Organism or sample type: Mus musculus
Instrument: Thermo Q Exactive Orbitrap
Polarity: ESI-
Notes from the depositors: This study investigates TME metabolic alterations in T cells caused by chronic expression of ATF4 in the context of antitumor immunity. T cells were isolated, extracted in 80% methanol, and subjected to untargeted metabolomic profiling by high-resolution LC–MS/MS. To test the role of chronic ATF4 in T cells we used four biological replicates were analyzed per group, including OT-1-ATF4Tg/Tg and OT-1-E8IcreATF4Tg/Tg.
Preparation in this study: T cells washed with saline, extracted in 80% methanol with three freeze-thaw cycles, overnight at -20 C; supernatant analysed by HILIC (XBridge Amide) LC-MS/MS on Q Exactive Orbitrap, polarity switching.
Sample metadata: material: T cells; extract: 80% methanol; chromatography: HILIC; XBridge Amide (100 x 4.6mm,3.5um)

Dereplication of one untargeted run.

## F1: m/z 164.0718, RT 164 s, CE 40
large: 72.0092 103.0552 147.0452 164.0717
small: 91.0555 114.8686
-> Phenylalanine, NC(Cc1ccccc1)C(=O)O or a close isomer (C9H11NO2, [M-H]-). Class: Carboxylic acids and derivatives.
Ranked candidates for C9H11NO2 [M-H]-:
- Phenylalanine, NC(Cc1ccccc1)C(=O)O: 48%
- other: 52%
Peaks:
- 164.0717 = precursor
- 147.0452 = C9H7O2- loss of NH3
- 103.0552 = C8H7- loss of CH3NO2
- 91.0555 = C7H7- loss of C2H3NO2
- 72.0092 = C2H2NO2- loss of C7H8

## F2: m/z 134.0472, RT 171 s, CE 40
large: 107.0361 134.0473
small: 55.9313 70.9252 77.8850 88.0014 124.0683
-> The ion is C5H4N5-.
Peaks:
- 134.0473 = precursor
- 107.0361 = C4H3N4- loss of HCN

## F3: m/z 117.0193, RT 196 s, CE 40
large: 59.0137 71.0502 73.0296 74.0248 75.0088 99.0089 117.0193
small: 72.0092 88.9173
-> The ion is C4H5O4-.
Peaks:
- 117.0193 = precursor
- 99.0089 = C4H3O3- loss of H2O
- 75.0088 = C2H3O3- loss of C2H2O
- 73.0296 = C3H5O2- loss of CO2
- 59.0137 = C2H3O2- loss of C2H2O2

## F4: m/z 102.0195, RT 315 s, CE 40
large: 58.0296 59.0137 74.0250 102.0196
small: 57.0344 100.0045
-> Ion C3H4NO3-, likely [M-H]- of C3H5NO3; structure open. Class: Carboxylic acids and derivatives.
Ranked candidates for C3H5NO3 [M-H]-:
- N-formylglycine, O=CNCC(=O)O: 25%
- other: 75%
Peaks:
- 102.0196 = precursor
- 74.0250 = C2H4NO2- loss of CO
- 59.0137 = C2H3O2- loss of HNCO
- 58.0296 = C2H4NO- loss of CO2

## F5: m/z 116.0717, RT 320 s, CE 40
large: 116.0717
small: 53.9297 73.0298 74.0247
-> The ion is C5H10NO2-.
Peaks:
- 116.0717 = precursor
- 74.0247 = C2H4NO2- loss of C3H6
- 73.0298 = C3H5O2- loss of C2H5N
